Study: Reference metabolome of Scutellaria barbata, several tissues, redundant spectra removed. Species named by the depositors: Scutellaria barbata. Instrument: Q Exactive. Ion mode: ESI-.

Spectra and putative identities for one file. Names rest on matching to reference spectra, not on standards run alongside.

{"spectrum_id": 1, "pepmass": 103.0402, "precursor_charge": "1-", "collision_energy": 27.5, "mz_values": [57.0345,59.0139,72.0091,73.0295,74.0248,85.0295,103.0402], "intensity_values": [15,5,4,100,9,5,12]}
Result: Peaks explained: 85.0295 C4H5O2-, 73.0295 C3H5O2-, 59.0139 C2H3O2-, 57.0345 C3H5O-. The ion is C4H7O3-.

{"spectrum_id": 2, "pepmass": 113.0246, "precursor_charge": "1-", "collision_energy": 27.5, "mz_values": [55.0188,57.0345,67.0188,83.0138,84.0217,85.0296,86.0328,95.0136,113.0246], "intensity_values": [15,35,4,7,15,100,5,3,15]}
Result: Fragments: 85.0296 C4H5O2-, 57.0345 C3H5O-. C5H5O3-; most likely C5H6O3 as [M-H]-. No structure assigned.
Possible structures for C5H6O3 [M-H]- (probability): CC1=C(O)C(=O)CO1 (0.37) | 2-hydroxypent-2-enedial, O=CCC=C(O)C=O (0.12) | 2-hydroxy-5-methylfuran-3-one, CC1=CC(=O)C(O)O1 (0.04) | none of these (0.47)

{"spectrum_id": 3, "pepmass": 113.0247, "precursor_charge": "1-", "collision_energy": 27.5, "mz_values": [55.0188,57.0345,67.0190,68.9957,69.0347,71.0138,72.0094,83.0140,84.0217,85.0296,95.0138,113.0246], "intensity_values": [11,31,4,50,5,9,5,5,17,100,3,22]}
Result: Peaks explained: 85.0296 C4H5O2-, 57.0345 C3H5O-, 55.0188 C3H3O-. C5H5O3-; most likely C5H6O3 as [M-H]-. No structure assigned.
Possible structures for C5H6O3 [M-H]- (probability): CC1=C(O)C(=O)CO1 (0.37) | 2-hydroxypent-2-enedial, O=CCC=C(O)C=O (0.12) | 2-hydroxy-5-methylfuran-3-one, CC1=CC(=O)C(O)O1 (0.04) | none of these (0.47)

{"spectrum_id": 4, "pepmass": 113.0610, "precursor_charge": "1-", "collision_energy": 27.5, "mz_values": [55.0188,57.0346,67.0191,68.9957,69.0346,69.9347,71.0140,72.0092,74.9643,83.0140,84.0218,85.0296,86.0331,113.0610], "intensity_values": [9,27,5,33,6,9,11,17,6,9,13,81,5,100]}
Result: Fragment formulas: 85.0296 C4H5O2-, 83.0140 C4H3O2-, 71.0140 C3H3O2-, 69.0346 C4H5O-, 57.0346 C3H5O-, 55.0188 C3H3O-. C6H9O2-; most likely C6H10O2 as [M-H]-. No structure assigned.
Possible structures for C6H10O2 [M-H]- (probability): Ethyl methacrylate, C=C(C)C(=O)OCC (0.44) | Ethyl crotonate, CC=CC(=O)OCC (0.10) | 2-Hexenoic acid, CCCC=CC(=O)O (0.09) | 3-ethoxy-2-methylprop-2-enal, CCOC=C(C)C=O (0.07) | none of these (0.30)

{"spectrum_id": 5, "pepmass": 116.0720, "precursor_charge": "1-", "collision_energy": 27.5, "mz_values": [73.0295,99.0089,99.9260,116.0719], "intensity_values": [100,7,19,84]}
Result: The ion is C5H10NO2-. Likely class: Carboxylic acids and derivatives.

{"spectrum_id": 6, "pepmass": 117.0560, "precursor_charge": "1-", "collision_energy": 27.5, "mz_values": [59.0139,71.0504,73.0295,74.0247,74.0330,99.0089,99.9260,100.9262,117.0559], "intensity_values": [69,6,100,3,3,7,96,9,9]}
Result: Main product ions: 73.0295 C3H5O2-, 71.0504 C4H7O-, 59.0139 C2H3O2-. The ion is C5H9O3-.

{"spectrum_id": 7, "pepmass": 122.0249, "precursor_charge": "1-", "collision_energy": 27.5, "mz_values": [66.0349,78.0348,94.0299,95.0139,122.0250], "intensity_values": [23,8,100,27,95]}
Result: C6H4NO2-; most likely C6H5NO2 as [M-H]-. No structure assigned.
Possible structures for C6H5NO2 [M-H]- (probability): O=C1C=CC(=NO)C=C1 (0.34) | 2-hydroxy-4-iminocyclohexa-2,5-dien-1-one, N=C1C=CC(=O)C(O)=C1 (0.09) | nicotinic acid, O=C(O)c1cccnc1 (0.06) | 5-iminocyclohex-2-ene-1,4-dione, N=C1CC(=O)C=CC1=O (0.03) | none of these (0.48)

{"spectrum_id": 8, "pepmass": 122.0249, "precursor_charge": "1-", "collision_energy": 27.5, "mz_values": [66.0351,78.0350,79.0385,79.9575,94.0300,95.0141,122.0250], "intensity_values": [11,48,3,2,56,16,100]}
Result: C6H4NO2-; most likely C6H5NO2 as [M-H]-. No structure assigned.
Possible structures for C6H5NO2 [M-H]- (probability): O=C1C=CC(=NO)C=C1 (0.34) | 2-hydroxy-4-iminocyclohexa-2,5-dien-1-one, N=C1C=CC(=O)C(O)=C1 (0.09) | nicotinic acid, O=C(O)c1cccnc1 (0.06) | 5-iminocyclohex-2-ene-1,4-dione, N=C1CC(=O)C=CC1=O (0.03) | none of these (0.48)

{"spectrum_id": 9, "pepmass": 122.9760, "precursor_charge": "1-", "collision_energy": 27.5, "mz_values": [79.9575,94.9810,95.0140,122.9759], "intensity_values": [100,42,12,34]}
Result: C2H3O4S-; most likely C2H4O4S as [M-H]-. No structure assigned. Likely class: Organic sulfonic acids and derivatives.
Possible structures for C2H4O4S [M-H]- (probability): Sulfoacetaldehyde, O=CCS(=O)(=O)O (0.48) | oxirane-2-sulfonic acid, O=S(=O)(O)C1CO1 (0.04) | none of these (0.48)

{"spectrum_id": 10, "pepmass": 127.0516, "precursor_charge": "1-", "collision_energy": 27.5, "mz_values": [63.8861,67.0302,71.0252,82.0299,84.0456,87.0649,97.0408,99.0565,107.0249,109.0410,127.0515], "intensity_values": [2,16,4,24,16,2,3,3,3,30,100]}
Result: Assigned ions: 109.0410 C5H5N2O-, 99.0565 C4H7N2O-, 84.0456 C4H6NO-, 82.0299 C4H4NO-, 71.0252 C2H3N2O-, 67.0302 C3H3N2-. The ion is C5H7N2O2-.

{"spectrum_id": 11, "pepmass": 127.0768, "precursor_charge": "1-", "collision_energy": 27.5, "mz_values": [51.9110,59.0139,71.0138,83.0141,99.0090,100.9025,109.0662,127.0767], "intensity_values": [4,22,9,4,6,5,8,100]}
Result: Assigned ions: 109.0662 C7H9O-, 83.0141 C4H3O2-, 71.0138 C3H3O2-, 59.0139 C2H3O2-. The ion is C7H11O2-. Likely class: Fatty Acyls.

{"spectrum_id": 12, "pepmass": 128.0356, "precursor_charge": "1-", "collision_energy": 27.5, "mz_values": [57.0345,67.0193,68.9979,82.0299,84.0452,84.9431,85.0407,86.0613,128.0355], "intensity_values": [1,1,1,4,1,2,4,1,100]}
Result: Peaks explained: 82.0299 C4H4NO-, 57.0345 C3H5O-. The ion is C5H6NO3-.

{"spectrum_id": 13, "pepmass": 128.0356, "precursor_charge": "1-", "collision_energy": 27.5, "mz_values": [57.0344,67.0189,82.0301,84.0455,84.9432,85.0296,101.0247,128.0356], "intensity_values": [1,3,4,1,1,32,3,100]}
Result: Assigned ions: 101.0247 C4H5O3-, 85.0296 C4H5O2-, 82.0301 C4H4NO-, 67.0189 C4H3O-, 57.0344 C3H5O-. The ion is C5H6NO3-.

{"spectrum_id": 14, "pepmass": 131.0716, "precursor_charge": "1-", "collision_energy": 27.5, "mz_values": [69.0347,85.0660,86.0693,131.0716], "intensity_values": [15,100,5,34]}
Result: Fragment formulas: 85.0660 C5H9O-, 69.0347 C4H5O-. The ion is C6H11O3-. Likely class: Fatty Acyls.

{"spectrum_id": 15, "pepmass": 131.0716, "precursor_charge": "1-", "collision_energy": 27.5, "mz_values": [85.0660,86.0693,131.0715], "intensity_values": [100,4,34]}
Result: The ion is C6H11O3-. Likely class: Fatty Acyls.

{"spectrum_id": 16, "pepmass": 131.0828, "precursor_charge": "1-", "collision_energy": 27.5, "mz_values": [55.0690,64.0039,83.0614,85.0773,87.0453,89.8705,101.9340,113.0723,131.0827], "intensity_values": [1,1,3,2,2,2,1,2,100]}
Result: Peaks explained: 87.0453 C4H7O2-, 83.0614 C4H7N2-. The ion is C5H11N2O2-.

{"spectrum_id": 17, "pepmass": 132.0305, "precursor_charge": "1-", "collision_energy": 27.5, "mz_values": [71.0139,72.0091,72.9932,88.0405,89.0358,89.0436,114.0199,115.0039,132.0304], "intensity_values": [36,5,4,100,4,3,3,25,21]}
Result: Peaks explained: 115.0039 C4H3O4-, 88.0405 C3H6NO2-, 72.0091 C2H2NO2-, 71.0139 C3H3O2-. [M-H]- of C4H7NO4: Aspartic acid, NC(CC(=O)O)C(=O)O. Likely class: Carboxylic acids and derivatives.
Possible structures for C4H7NO4 [M-H]- (probability): Aspartic acid, NC(CC(=O)O)C(=O)O (0.96) | none of these (0.04)

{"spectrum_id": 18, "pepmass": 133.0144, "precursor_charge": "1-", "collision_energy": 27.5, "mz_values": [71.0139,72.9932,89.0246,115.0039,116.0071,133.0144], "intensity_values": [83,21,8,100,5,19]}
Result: The ion is C4H5O5-. Likely class: Hydroxy acids and derivatives.

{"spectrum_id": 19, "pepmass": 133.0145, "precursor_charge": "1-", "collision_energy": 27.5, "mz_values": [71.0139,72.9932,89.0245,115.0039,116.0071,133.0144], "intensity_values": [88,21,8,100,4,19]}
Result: Assigned ions: 115.0039 C4H3O4-, 89.0245 C3H5O3-, 72.9932 C2HO3-, 71.0139 C3H3O2-. The ion is C4H5O5-. Likely class: Hydroxy acids and derivatives.

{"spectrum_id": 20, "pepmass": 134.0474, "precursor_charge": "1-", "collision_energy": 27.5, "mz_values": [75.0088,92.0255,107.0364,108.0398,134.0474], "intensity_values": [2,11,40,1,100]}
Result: Fragments: 107.0364 C4H3N4-, 92.0255 C4H2N3-. [M-H]- of C5H5N5: Adenine, Nc1nc[nH]c2ncnc1-2.
Possible structures for C5H5N5 [M-H]- (probability): Adenine, Nc1nc[nH]c2ncnc1-2 (0.95) | none of these (0.05)

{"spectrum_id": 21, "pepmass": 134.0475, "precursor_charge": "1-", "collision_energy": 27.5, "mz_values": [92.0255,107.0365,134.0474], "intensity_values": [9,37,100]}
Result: Fragments: 107.0365 C4H3N4-, 92.0255 C4H2N3-. Adenine, C5H5N5, [M-H]-, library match (level 2). SMILES Nc1nc[nH]c2ncnc1-2 Isomers are not excluded. Belongs to Organoheterocyclic compounds / Imidazopyrimidines.

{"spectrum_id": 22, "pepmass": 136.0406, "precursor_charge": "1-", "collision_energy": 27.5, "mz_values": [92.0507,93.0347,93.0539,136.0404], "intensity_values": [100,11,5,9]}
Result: Peaks explained: 93.0347 C6H5O-, 92.0507 C6H6N-. C7H6NO2-; most likely C7H7NO2 as [M-H]-. No structure assigned.
Possible structures for C7H7NO2 [M-H]- (probability): 2-Aminobenzoic acid, Nc1ccccc1C(=O)O (0.05) | N-hydroxy-N-phenylformamide, O=CN(O)c1ccccc1 (0.03) | 4-aminobenzoic acid, Nc1ccc(C(=O)O)cc1 (0.03) | none of these (0.89)

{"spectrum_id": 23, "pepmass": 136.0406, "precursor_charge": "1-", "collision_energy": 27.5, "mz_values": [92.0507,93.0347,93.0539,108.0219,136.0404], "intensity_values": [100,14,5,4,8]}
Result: Fragment formulas: 93.0347 C6H5O-, 92.0507 C6H6N-. C7H6NO2-; most likely C7H7NO2 as [M-H]-. No structure assigned.
Possible structures for C7H7NO2 [M-H]- (probability): 4-aminobenzoic acid, Nc1ccc(C(=O)O)cc1 (0.09) | 2-Aminobenzoic acid, Nc1ccccc1C(=O)O (0.04) | phenylcarbamic acid, O=C(O)Nc1ccccc1 (0.03) | none of these (0.84)

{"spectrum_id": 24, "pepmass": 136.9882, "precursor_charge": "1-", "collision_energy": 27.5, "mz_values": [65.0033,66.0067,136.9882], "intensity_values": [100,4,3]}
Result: C6HO4-; most likely C6H2O4 as [M-H]-. No structure assigned.

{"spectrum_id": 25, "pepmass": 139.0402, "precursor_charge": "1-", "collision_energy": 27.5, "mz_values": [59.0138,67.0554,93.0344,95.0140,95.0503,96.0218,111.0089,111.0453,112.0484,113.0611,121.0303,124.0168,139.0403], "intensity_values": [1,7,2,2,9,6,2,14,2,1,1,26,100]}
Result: Main product ions: 111.0453 C6H7O2-, 95.0503 C6H7O-, 67.0554 C5H7-. The ion is C7H7O3-.

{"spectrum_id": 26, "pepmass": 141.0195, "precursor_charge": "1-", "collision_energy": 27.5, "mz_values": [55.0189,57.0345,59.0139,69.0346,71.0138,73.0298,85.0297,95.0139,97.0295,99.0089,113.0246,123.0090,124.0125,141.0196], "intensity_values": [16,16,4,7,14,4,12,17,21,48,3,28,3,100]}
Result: Assigned ions: 99.0089 C4H3O3-, 97.0295 C5H5O2-. Level 4: C6H5O4-.

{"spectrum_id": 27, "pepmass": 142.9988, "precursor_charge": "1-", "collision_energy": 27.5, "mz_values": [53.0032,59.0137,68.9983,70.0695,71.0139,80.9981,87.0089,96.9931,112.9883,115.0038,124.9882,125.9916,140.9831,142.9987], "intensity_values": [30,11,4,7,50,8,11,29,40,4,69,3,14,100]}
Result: Peaks explained: 112.9883 C4HO4-, 96.9931 C4HO3-, 87.0089 C3H3O3-, 71.0139 C3H3O2-, 59.0137 C2H3O2-, 53.0032 C3HO-. The ion is C5H3O5-.

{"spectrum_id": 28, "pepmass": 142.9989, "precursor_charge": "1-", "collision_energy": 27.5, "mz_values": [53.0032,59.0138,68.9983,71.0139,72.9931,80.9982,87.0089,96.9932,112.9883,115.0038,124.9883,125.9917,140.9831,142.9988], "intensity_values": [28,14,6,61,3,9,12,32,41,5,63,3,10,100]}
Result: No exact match. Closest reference: Dehydroascorbic acid, O=C1OC(C(O)CO)C(=O)C1=O ([M-H]- 173.0092), shifted by -30.0106 (-CH2O). Ion C5H3O5-, neutral C5H4O5. The scaffold is a hypothesis.

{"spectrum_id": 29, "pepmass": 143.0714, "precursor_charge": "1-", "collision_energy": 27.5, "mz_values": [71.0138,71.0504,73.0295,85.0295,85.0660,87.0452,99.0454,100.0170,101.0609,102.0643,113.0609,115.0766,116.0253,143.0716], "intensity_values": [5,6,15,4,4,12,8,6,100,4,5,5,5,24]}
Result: C7H11O3-; most likely C7H12O3 as [M-H]-. No structure assigned. Likely class: Organooxygen compounds.
Possible structures for C7H12O3 [M-H]- (probability): 3-hydroxy-5-methylhexane-2,4-dione, CC(=O)C(O)C(=O)C(C)C (0.42) | 3-hydroxyheptane-2,4-dione, CCCC(=O)C(O)C(C)=O (in silico) (0.07) | 2-acetyl-2-hydroxypentanal, CCCC(O)(C=O)C(C)=O (0.04) | none of these (0.47)

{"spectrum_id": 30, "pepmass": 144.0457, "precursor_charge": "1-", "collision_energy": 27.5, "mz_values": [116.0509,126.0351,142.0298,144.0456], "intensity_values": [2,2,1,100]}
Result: C9H6NO-; most likely C9H7NO as [M-H]-. No structure assigned. Likely class: Indoles and derivatives.

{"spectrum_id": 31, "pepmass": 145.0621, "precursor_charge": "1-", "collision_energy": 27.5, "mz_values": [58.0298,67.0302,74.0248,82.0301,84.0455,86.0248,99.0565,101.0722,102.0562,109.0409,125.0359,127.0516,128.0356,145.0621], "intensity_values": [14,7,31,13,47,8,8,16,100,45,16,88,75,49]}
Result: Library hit: Glutamine; C5H10N2O3; [M-H]-; N=C(O)CCC(N)C(=O)O. Belongs to Organic acids and derivatives > Carboxylic acids and derivatives.

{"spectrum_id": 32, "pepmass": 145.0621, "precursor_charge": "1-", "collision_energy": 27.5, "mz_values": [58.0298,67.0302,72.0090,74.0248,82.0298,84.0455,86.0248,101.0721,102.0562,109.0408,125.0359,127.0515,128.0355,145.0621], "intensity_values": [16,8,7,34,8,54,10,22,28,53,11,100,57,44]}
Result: Peaks explained: 128.0355 C5H6NO3-, 127.0515 C5H7N2O2-, 109.0408 C5H5N2O-, 84.0455 C4H6NO-. Neutral formula C5H10N2O3 ([M-H]-); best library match Glutamine, SMILES N=C(O)CCC(N)C(=O)O. Ambiguous: Ala-gly (CC(N)C(=O)NCC(=O)O) fits too. Class: Carboxylic acids and derivatives.

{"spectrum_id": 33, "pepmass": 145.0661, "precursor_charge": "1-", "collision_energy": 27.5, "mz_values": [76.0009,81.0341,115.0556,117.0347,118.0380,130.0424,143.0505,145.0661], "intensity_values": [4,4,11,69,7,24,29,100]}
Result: Peaks explained: 117.0347 C8H5O-, 115.0556 C9H7-, 81.0341 C5H5O-. C10H9O-; most likely C10H10O as [M-H]-. No structure assigned.
